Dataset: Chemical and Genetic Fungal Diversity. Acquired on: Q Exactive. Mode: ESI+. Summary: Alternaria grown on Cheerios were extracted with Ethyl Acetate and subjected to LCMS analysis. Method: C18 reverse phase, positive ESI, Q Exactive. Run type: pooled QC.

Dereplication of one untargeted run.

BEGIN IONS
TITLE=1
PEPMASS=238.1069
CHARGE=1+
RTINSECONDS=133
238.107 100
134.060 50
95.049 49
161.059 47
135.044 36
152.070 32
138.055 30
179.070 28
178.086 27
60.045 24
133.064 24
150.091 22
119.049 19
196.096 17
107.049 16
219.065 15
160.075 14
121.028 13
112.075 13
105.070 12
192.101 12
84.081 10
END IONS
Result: The ion is C12H16NO4+.
Peak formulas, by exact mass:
  60.045 = C2H6NO+
  84.081 = C5H10N+
  95.049 = C6H7O+
  105.070 = C8H9+
  107.049 = C7H7O+
  112.075 = C6H10NO+
  119.049 = C8H7O+
  121.028 = C7H5O2+
  133.064 = C9H9O+
  134.060 = C8H8NO+
  135.044 = C8H7O2+
  138.055 = C7H8NO2+
  150.091 = C9H12NO+
  152.070 = C8H10NO2+
  160.075 = C10H10NO+
  161.059 = C10H9O2+
  178.086 = C10H12NO2+
  179.070 = C10H11O3+
  192.101 = C11H14NO2+
  196.096 = C10H14NO3+
  238.107 = C12H16NO4+ precursor

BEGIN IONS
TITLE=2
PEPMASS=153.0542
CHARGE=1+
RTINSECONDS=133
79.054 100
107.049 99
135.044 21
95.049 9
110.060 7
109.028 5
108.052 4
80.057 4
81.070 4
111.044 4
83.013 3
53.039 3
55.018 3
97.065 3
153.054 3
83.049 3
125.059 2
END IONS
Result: The ion is C8H9O3+.
Peak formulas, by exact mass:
  79.054 = C6H7+
  81.070 = C6H9+
  95.049 = C6H7O+
  107.049 = C7H7O+
  109.028 = C6H5O2+
  135.044 = C8H7O2+
  153.054 = C8H9O3+ precursor

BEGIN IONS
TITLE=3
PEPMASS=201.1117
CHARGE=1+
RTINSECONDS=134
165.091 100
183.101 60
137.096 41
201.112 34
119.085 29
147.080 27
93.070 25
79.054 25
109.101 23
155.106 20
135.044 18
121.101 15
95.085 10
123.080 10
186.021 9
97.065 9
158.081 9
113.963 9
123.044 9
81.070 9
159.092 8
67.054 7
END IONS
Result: The ion is C10H17O4+.
Peak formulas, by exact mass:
  67.054 = C5H7+
  79.054 = C6H7+
  81.070 = C6H9+
  93.070 = C7H9+
  95.085 = C7H11+
  97.065 = C6H9O+
  109.101 = C8H13+
  119.085 = C9H11+
  121.101 = C9H13+
  123.044 = C7H7O2+
  123.080 = C8H11O+
  135.044 = C8H7O2+
  137.096 = C9H13O+
  147.080 = C10H11O+
  155.106 = C9H15O2+
  165.091 = C10H13O2+
  183.101 = C10H15O3+
  201.112 = C10H17O4+ precursor

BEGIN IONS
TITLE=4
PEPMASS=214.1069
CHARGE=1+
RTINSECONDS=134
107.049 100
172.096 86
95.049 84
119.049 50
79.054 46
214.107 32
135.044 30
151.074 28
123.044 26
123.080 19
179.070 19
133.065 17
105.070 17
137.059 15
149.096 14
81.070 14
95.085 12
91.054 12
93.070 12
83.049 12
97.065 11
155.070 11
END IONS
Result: The ion is C10H16NO4+.
Peak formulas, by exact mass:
  79.054 = C6H7+
  81.070 = C6H9+
  83.049 = C5H7O+
  91.054 = C7H7+
  93.070 = C7H9+
  95.049 = C6H7O+
  95.085 = C7H11+
  97.065 = C6H9O+
  105.070 = C8H9+
  107.049 = C7H7O+
  119.049 = C8H7O+
  123.044 = C7H7O2+
  123.080 = C8H11O+
  133.065 = C9H9O+
  135.044 = C8H7O2+
  137.059 = C8H9O2+
  155.070 = C8H11O3+
  172.096 = C8H14NO3+
  179.070 = C10H11O3+
  214.107 = C10H16NO4+ precursor

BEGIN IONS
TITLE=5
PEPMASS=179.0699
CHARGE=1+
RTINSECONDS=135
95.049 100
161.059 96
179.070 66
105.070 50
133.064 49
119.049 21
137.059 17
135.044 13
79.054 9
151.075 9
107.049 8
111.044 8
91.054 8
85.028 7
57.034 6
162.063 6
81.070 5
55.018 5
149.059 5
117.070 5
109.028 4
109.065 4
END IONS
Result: The ion is C10H11O3+.
Peak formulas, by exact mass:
  55.018 = C3H3O+
  57.034 = C3H5O+
  79.054 = C6H7+
  81.070 = C6H9+
  85.028 = C4H5O2+
  91.054 = C7H7+
  95.049 = C6H7O+
  105.070 = C8H9+
  107.049 = C7H7O+
  109.028 = C6H5O2+
  109.065 = C7H9O+
  111.044 = C6H7O2+
  117.070 = C9H9+
  119.049 = C8H7O+
  133.064 = C9H9O+
  135.044 = C8H7O2+
  137.059 = C8H9O2+
  149.059 = C9H9O2+
  151.075 = C9H11O2+
  161.059 = C10H9O2+
  179.070 = C10H11O3+ precursor

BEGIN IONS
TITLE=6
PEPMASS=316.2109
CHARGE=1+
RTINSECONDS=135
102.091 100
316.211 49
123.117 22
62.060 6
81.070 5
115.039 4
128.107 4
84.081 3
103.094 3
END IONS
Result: C16H30NO5+; most likely C16H29NO5 as [M+H]+. No structure assigned. Likely class: Fatty Acyls.
Possible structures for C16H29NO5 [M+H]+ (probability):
  COC(=O)CCC(=O)OCCN1C(C)(C)CC(O)CC1(C)C 11%
  CC1(C)CC(OC(=O)CCCC(=O)O)CC(C)(C)N1CCO (in silico) 3%
  COC(=O)CCC(=O)OC1CC(C)(C)N(CCO)C(C)(C)C1 (in silico) 3%
  not listed 83%
Peak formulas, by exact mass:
  62.060 = C2H8NO+
  81.070 = C6H9+
  102.091 = C5H12NO+
  115.039 = C5H7O3+
  123.117 = C9H15+
  316.211 = C16H30NO5+ precursor

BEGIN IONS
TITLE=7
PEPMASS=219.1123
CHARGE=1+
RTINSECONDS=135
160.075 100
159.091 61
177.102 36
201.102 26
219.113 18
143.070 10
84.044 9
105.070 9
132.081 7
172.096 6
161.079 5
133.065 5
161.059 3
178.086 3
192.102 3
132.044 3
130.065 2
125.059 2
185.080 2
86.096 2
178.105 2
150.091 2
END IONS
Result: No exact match. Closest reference: C5:0 Serotonin, CCCCC(=O)NCCc1c[nH]c2ccc(O)cc12 ([M+H]+ 261.1598), shifted by -42.0470 (-C3H6). (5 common, 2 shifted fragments) Formula C12H14N2O2, [M+H]+. The scaffold is a hypothesis.
Peak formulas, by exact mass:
  132.044 = C8H6NO+
  132.081 = C9H10N+
  159.091 = C10H11N2+
  160.075 = C10H10NO+
  177.102 = C10H13N2O+
  201.102 = C12H13N2O+
  219.113 = C12H15N2O2+ precursor

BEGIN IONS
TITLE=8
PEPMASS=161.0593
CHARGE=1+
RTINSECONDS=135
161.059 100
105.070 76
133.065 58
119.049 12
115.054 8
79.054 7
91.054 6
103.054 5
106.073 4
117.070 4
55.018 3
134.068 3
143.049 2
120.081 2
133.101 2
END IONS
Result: The ion is C10H9O2+.
Peak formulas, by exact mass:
  55.018 = C3H3O+
  79.054 = C6H7+
  91.054 = C7H7+
  103.054 = C8H7+
  105.070 = C8H9+
  115.054 = C9H7+
  117.070 = C9H9+
  119.049 = C8H7O+
  133.065 = C9H9O+
  161.059 = C10H9O2+ precursor

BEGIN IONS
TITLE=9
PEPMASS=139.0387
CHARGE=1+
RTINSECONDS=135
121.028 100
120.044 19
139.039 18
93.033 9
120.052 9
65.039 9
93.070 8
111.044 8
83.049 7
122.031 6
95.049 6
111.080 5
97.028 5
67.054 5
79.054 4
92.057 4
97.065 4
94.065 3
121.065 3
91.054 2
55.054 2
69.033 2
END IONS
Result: The ion is C7H7O3+.
Peak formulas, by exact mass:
  65.039 = C5H5+
  67.054 = C5H7+
  83.049 = C5H7O+
  93.033 = C6H5O+
  95.049 = C6H7O+
  97.028 = C5H5O2+
  111.044 = C6H7O2+
  121.028 = C7H5O2+
  139.039 = C7H7O3+ precursor

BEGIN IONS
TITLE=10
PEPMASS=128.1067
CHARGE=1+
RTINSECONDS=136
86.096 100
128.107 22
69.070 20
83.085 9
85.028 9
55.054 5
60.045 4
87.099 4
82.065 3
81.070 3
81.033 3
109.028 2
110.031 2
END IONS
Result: The ion is C7H14NO+.
Possible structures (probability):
  3-Amino-5-methylhexanoic acid, CC(C)CC(N)CC(=O)O as [M+H-H2O]+ 24%
  4-butylazetidin-2-one, CCCCC1CC(=O)N1 as [M+H]+ 5%
  3-Amino-4-methylhexanoic acid, CCC(C)C(N)CC(=O)O as [M+H-H2O]+ 4%
  4-(2-methylpropyl)azetidin-2-one, CC(C)CC1CC(=O)N1 as [M+H]+ 3%
  not listed 64%
Peak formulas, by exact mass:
  55.054 = C4H7+
  60.045 = C2H6NO+
  69.070 = C5H9+
  83.085 = C6H11+
  86.096 = C5H12N+
  128.107 = C7H14NO+ precursor

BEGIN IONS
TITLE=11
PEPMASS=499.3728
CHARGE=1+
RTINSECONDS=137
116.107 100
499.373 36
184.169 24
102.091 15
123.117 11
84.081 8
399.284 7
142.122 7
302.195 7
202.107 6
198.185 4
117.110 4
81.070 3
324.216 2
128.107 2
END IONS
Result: C27H51N2O6+; most likely C27H50N2O6 as [M+H]+. No structure assigned.
Peak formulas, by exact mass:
  84.081 = C5H10N+
  102.091 = C5H12NO+
  116.107 = C6H14NO+
  123.117 = C9H15+
  142.122 = C8H16NO+
  184.169 = C11H22NO+
  198.185 = C12H24NO+
  202.107 = C9H16NO4+
  302.195 = C15H28NO5+
  399.284 = C21H39N2O5+
  499.373 = C27H51N2O6+ precursor

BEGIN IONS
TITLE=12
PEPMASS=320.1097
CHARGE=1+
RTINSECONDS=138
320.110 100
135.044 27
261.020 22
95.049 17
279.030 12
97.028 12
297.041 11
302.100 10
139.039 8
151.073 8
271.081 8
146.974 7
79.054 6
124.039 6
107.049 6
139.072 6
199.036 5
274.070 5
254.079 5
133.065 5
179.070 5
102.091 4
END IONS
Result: The ion is C14H19NNaO6+. Another ion of the same compound would help confirm this.
Peak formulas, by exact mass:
  79.054 = C6H7+
  95.049 = C6H7O+
  97.028 = C5H5O2+
  102.091 = C5H12NO+
  107.049 = C7H7O+
  124.039 = C6H6NO2+
  133.065 = C9H9O+
  135.044 = C8H7O2+
  139.039 = C7H7O3+
  139.072 = C6H12NaO2+
  151.073 = C7H12NaO2+
  179.070 = C10H11O3+
  199.036 = C10H8NaO3+
  302.100 = C14H17NNaO5+
  320.110 = C14H19NNaO6+ precursor

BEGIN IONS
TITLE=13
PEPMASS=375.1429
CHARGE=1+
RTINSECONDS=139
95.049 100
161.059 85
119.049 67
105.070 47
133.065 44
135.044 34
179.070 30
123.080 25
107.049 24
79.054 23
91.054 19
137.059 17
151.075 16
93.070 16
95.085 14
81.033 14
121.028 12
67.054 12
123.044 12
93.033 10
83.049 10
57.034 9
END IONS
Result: Tentative composition C20H23O7+.
Peak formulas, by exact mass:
  57.034 = C3H5O+
  67.054 = C5H7+
  79.054 = C6H7+
  81.033 = C5H5O+
  83.049 = C5H7O+
  91.054 = C7H7+
  93.033 = C6H5O+
  93.070 = C7H9+
  95.049 = C6H7O+
  95.085 = C7H11+
  105.070 = C8H9+
  107.049 = C7H7O+
  119.049 = C8H7O+
  121.028 = C7H5O2+
  123.044 = C7H7O2+
  123.080 = C8H11O+
  133.065 = C9H9O+
  135.044 = C8H7O2+
  137.059 = C8H9O2+
  151.075 = C9H11O2+
  161.059 = C10H9O2+
  179.070 = C10H11O3+

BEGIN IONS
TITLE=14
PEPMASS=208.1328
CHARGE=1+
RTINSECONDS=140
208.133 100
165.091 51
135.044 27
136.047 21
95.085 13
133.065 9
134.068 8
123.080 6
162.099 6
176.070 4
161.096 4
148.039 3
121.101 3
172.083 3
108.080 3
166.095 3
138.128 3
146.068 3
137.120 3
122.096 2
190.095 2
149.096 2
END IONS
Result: The ion is C12H18NO2+.
Peak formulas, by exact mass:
  95.085 = C7H11+
  108.080 = C7H10N+
  121.101 = C9H13+
  122.096 = C8H12N+
  123.080 = C8H11O+
  133.065 = C9H9O+
  135.044 = C8H7O2+
  138.128 = C9H16N+
  149.096 = C10H13O+
  161.096 = C11H13O+
  165.091 = C10H13O2+
  208.133 = C12H18NO2+ precursor

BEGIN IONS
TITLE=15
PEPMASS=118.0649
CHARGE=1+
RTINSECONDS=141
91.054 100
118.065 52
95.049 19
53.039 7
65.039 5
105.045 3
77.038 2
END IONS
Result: The ion is C8H8N+.
Peak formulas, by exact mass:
  53.039 = C4H5+
  65.039 = C5H5+
  91.054 = C7H7+
  118.065 = C8H8N+ precursor

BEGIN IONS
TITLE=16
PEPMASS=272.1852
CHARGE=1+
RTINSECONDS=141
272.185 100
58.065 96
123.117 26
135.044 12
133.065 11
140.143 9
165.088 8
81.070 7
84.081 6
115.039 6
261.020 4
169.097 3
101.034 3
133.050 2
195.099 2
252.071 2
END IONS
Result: C14H26NO4+; most likely C14H25NO4 as [M+H]+. No structure assigned.
Possible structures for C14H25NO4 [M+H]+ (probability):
  COC(=O)CCC(=O)OC1CC(C)(C)NC(C)(C)C1 11%
  CC1(C)CC(OC(=O)CCCC(=O)O)CC(C)(C)N1 11%
  not listed 78%
Peak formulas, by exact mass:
  58.065 = C3H8N+
  81.070 = C6H9+
  84.081 = C5H10N+
  115.039 = C5H7O3+
  123.117 = C9H15+
  133.065 = C9H9O+
  135.044 = C8H7O2+
  140.143 = C9H18N+
  272.185 = C14H26NO4+ precursor

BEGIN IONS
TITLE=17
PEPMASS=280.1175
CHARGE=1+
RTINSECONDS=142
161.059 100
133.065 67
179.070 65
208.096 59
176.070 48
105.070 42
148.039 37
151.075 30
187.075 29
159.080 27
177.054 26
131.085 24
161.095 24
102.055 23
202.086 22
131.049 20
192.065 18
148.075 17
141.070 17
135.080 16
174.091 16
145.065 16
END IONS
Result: The ion is C14H18NO5+.
Possible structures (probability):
  C=C1C(O)C2(C(=O)N1OC)C(=CCC)C=CC(=O)C2O as [M+H]+ 32%
  CCC=C1C=CC(=O)C(O)C12C(=O)N(OC)C1(C)OC21 as [M+H]+ 8%
  CC=CC1C=CC(=O)C(O)C12C(=O)N(OC)C(C)(O)C2O as [M+H-H2O]+ 4%
  not listed 56%
Peak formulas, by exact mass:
  102.055 = C4H8NO2+
  105.070 = C8H9+
  131.049 = C9H7O+
  131.085 = C10H11+
  133.065 = C9H9O+
  135.080 = C9H11O+
  141.070 = C11H9+
  145.065 = C10H9O+
  148.039 = C8H6NO2+
  148.075 = C9H10NO+
  151.075 = C9H11O2+
  159.080 = C11H11O+
  161.059 = C10H9O2+
  161.095 = C11H13O+
  174.091 = C11H12NO+
  176.070 = C10H10NO2+
  177.054 = C10H9O3+
  179.070 = C10H11O3+
  187.075 = C12H11O2+
  192.065 = C10H10NO3+
  202.086 = C12H12NO2+
  208.096 = C11H14NO3+

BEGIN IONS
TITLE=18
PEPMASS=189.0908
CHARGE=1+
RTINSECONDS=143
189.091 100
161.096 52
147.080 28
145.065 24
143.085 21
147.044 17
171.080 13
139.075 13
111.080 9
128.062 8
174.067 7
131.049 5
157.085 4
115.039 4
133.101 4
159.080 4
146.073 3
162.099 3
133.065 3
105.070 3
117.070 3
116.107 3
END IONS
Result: The ion is C12H13O2+.
Peak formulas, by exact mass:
  105.070 = C8H9+
  117.070 = C9H9+
  128.062 = C10H8+•
  131.049 = C9H7O+
  133.065 = C9H9O+
  133.101 = C10H13+
  139.075 = C8H11O2+
  143.085 = C11H11+
  145.065 = C10H9O+
  147.044 = C9H7O2+
  147.080 = C10H11O+
  159.080 = C11H11O+
  161.096 = C11H13O+
  171.080 = C12H11O+
  174.067 = C11H10O2+•
  189.091 = C12H13O2+ precursor

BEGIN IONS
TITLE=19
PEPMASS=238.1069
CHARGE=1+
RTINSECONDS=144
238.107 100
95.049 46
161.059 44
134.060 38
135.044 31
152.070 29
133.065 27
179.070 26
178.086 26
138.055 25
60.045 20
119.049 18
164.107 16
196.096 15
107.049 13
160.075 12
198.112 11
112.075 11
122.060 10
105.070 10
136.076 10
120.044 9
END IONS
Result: The ion is C12H16NO4+.
Peak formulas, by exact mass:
  60.045 = C2H6NO+
  95.049 = C6H7O+
  105.070 = C8H9+
  107.049 = C7H7O+
  112.075 = C6H10NO+
  119.049 = C8H7O+
  120.044 = C7H6NO+
  122.060 = C7H8NO+
  133.065 = C9H9O+
  134.060 = C8H8NO+
  135.044 = C8H7O2+
  136.076 = C8H10NO+
  138.055 = C7H8NO2+
  152.070 = C8H10NO2+
  160.075 = C10H10NO+
  161.059 = C10H9O2+
  164.107 = C10H14NO+
  178.086 = C10H12NO2+
  179.070 = C10H11O3+
  196.096 = C10H14NO3+
  238.107 = C12H16NO4+ precursor

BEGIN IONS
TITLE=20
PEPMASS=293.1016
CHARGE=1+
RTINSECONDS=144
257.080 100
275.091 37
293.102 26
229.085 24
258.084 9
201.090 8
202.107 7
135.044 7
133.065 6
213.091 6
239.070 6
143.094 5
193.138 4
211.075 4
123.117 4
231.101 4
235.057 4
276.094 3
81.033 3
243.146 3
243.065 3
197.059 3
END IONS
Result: [M+H]+ of C15H16O6. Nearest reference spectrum Altenuene, COc1cc(O)c2c(c1)C1=CC(O)C(O)CC1(C)OC2=O; the fit is partial, so an isomer is as likely. (Benzopyrans).
Peak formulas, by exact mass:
  197.059 = C13H9O2+
  201.090 = C13H13O2+
  211.075 = C14H11O2+
  213.091 = C14H13O2+
  229.085 = C14H13O3+
  231.101 = C14H15O3+
  239.070 = C15H11O3+
  257.080 = C15H13O4+
  275.091 = C15H15O5+
  293.102 = C15H17O6+ precursor

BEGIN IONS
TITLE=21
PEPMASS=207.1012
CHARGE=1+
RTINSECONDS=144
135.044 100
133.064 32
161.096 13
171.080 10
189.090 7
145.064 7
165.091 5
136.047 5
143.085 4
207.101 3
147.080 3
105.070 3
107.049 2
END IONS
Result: The ion is C12H15O3+.
Possible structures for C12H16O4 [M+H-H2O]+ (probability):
  1-(1,3-Dihydro-4-hydroxy-1-isobenzofuran, CC(O)C(O)CC1OCc2c(O)cccc21 10%
  not listed 90%
Peak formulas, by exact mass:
  133.064 = C9H9O+
  135.044 = C8H7O2+
  143.085 = C11H11+
  145.064 = C10H9O+
  161.096 = C11H13O+
  165.091 = C10H13O2+
  171.080 = C12H11O+
  189.090 = C12H13O2+
  207.101 = C12H15O3+ precursor

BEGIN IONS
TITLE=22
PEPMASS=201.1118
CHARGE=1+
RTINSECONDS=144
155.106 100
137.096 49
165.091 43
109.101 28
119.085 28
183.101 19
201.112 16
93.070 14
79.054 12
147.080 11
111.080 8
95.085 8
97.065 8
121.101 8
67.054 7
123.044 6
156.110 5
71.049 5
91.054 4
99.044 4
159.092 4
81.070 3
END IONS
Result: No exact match. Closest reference: Sebacic acid, O=C(O)CCCCCCCCC(=O)O ([M+H-H2O]+ 185.1172), shifted by +15.9949 (+O). 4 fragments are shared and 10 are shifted. Ion formula C10H17O4+. Treat the relationship as a lead only.
Peak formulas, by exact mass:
  67.054 = C5H7+
  79.054 = C6H7+
  81.070 = C6H9+
  93.070 = C7H9+
  95.085 = C7H11+
  97.065 = C6H9O+
  99.044 = C5H7O2+
  111.080 = C7H11O+
  119.085 = C9H11+
  121.101 = C9H13+
  137.096 = C9H13O+
  147.080 = C10H11O+
  155.106 = C9H15O2+
  165.091 = C10H13O2+
  183.101 = C10H15O3+
  201.112 = C10H17O4+ precursor

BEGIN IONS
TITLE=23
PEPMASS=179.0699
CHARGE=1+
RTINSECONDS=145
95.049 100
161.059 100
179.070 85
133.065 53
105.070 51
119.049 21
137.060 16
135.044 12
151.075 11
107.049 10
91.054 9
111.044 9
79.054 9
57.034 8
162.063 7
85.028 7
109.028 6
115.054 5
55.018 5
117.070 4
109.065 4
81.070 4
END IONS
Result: The ion is C10H11O3+.
Peak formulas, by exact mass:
  55.018 = C3H3O+
  57.034 = C3H5O+
  79.054 = C6H7+
  81.070 = C6H9+
  85.028 = C4H5O2+
  91.054 = C7H7+
  95.049 = C6H7O+
  105.070 = C8H9+
  107.049 = C7H7O+
  109.028 = C6H5O2+
  109.065 = C7H9O+
  111.044 = C6H7O2+
  115.054 = C9H7+
  117.070 = C9H9+
  119.049 = C8H7O+
  133.065 = C9H9O+
  135.044 = C8H7O2+
  137.060 = C8H9O2+
  151.075 = C9H11O2+
  161.059 = C10H9O2+
  179.070 = C10H11O3+ precursor

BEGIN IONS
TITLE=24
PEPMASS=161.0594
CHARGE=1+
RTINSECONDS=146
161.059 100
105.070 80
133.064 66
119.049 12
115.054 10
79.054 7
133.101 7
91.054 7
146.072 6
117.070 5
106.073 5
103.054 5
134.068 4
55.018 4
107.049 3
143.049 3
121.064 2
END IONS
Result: The ion is C10H9O2+.
Peak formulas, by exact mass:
  55.018 = C3H3O+
  79.054 = C6H7+
  91.054 = C7H7+
  103.054 = C8H7+
  105.070 = C8H9+
  115.054 = C9H7+
  117.070 = C9H9+
  119.049 = C8H7O+
  133.064 = C9H9O+
  161.059 = C10H9O2+ precursor

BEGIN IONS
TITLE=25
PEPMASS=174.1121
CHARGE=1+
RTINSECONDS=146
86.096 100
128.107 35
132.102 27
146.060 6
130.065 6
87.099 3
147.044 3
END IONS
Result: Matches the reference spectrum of N-acetyl-l-leucine. Formula C8H15NO3, ion [M+H]+, structure CC(=O)NC(CC(C)C)C(=O)O. Ambiguous: N-Acetyl-D-allo-isoleucine (CCC(C)C(N=C(C)O)C(=O)O) fits too. Compound class: Organic acids and derivatives / Carboxylic acids and derivatives.
Peak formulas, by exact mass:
  86.096 = C5H12N+
  128.107 = C7H14NO+
  132.102 = C6H14NO2+
